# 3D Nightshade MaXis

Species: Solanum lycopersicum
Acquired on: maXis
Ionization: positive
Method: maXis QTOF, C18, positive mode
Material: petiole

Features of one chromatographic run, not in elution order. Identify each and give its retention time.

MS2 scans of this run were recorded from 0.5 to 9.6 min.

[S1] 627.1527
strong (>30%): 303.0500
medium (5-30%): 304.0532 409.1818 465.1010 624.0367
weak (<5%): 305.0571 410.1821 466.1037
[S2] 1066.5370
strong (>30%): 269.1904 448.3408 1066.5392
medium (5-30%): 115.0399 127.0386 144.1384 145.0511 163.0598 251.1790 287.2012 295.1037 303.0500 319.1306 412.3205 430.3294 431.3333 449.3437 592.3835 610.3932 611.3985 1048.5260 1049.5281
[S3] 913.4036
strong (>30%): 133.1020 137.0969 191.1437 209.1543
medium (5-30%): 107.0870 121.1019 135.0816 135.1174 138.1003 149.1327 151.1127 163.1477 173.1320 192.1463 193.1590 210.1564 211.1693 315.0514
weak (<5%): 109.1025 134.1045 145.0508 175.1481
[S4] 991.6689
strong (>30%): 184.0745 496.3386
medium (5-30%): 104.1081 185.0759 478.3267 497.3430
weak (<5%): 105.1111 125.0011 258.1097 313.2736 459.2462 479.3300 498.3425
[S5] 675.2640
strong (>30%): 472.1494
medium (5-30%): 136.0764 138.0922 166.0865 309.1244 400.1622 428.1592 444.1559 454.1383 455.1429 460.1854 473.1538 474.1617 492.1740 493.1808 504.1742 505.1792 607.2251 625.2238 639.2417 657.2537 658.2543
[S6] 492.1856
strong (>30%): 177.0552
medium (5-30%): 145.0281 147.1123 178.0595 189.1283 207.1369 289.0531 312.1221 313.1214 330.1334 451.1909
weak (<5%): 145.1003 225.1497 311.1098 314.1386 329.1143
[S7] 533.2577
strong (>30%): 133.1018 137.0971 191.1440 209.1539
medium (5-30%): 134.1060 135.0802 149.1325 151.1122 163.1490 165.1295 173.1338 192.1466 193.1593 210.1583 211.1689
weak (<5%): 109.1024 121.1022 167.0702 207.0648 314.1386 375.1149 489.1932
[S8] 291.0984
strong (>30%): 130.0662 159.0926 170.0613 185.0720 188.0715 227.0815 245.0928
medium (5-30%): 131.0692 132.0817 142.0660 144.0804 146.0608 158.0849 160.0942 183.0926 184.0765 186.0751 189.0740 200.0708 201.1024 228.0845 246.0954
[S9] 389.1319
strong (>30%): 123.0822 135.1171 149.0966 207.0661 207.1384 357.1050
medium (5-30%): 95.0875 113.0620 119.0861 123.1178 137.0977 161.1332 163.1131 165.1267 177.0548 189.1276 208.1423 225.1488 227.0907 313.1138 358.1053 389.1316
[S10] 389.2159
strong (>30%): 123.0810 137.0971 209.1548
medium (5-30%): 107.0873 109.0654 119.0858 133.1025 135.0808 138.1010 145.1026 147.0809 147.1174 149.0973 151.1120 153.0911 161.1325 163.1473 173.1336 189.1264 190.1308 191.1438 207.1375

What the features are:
S1 (627.1527): Composition C27H31O17+; not identified further. RT = 2.2 min.
Possible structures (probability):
  Delphinidin 3,5-diglucoside, OCC1OC(Oc2cc3c(OC4OC(CO)C(O)C(O)C4O)cc(O)cc3[o+]c2-c2cc(O)c(O)c(O)c2)C(O)C(O)C1O as [M]+ 0.18
  q-Gal-glu, O=c1c(OC2OC(CO)C(O)C(O)C2O)c(-c2ccc(O)c(O)c2)oc2cc(OC3OC(CO)C(O)C(O)C3O)cc(O)c12 as [M+H]+ 0.08
  other 0.74
S2 (1066.5370): C50H84NO23+; most likely C50H83NO23 as [M+H]+. No structure assigned. RT = 2.9 min.
Possible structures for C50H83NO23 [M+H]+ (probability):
  CC1CCC2(NC1)OC1CC3C4CC(O)C5(O)CC(OC6OC(CO)C(OC7OC(CO)C(O)C(OC8OCC(O)C(O)C8O)C7OC7OC(CO)C(O)C(O)C7O)C(O)C6O)CCC5(C)C4CCC3(C)C1C2C (in silico) 0.10
  CC1CCC2(NC1)OC1CC3C4CC(O)C5CC(OC6OC(CO)C(OC7OC(CO)C(O)C(OC8OCC(O)C(O)C8O)C7OC7OC(CO)C(O)C(O)C7O)C(O)C6O)C(O)CC5(C)C4CCC3(C)C1C2C (in silico) 0.05
  CC1CNC2C(C)C3C(CC4C5CCC6CC(OC7OC(CO)C(OC8OC(CO)C(O)C(OC9OCC(O)C(O)C9O)C8OC8OC(CO)C(O)C(O)C8O)C(O)C7O)CCC6(C)C5CCC43C)OC2(O)C1O 0.03
  other 0.82
S3 (913.4036): Fragment formulas: 209.1543 C13H21O2+, 191.1437 C13H19O+, 137.0969 C9H13O+, 133.1020 C10H13+. Composition C44H65O20+; not identified further. RT = 3.3 min.
Possible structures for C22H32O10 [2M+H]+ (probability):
  CC1=CC(=O)CC(C)(C)C1C=CC(C)OC1OC(COC(=O)CC(=O)O)C(O)C(O)C1O (in silico) 0.19
  other 0.81
S4 (991.6689): Main product ions: 184.0745 C5H15NO4P+, 104.1081 C5H14NO+. Composition C48H101N2O14P2+; not identified further. RT = 5.8 min
S5 (675.2640): C35H39N4O10+; most likely C35H38N4O10 as [M+H]+. No structure assigned. RT = 3.7 min
S6 (492.1856): Composition C24H30NO10+; not identified further. RT = 2.5 min
S7 (533.2577): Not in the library, but it fragments like Eriojaposide A (CC1=CC(=O)CC(C)(C)C1C=CC(C)OC1OC(COC2OCC(O)C(O)C2O)C(O)C(O)C1O) offset by +30.0106 = +CH2O. 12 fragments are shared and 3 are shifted. Likely C25H40O12, observed as [M+H]+. Treat the relationship as a lead only. RT = 2.7 min
S8 (291.0984): Composition C14H15N2O5+; not identified further. RT = 2.8 min
S9 (389.1319): C17H22N2NaO7+; most likely C17H22N2O7 as [M+Na]+. No structure assigned. This ion alone may not settle the call. RT = 2.2 min
S10 (389.2159): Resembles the [M+H]+ spectrum of 2-Cyclohexen-1-one, 4-[(1E)-3-(beta-D-glucopyranosyloxy)-4-hydroxy-1-buten-1-yl]-3,5,5-trimethyl-, (4R)- (CC1=C(C=CC(CO)OC2OC(CO)C(O)C(O)C2O)C(C)(C)CC(=O)C1, m/z 387.2013); the precursor differs by +H2. (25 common, 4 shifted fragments) That gives C19H32O8 ([M+H]+). The scaffold is a hypothesis. RT = 2.5 min
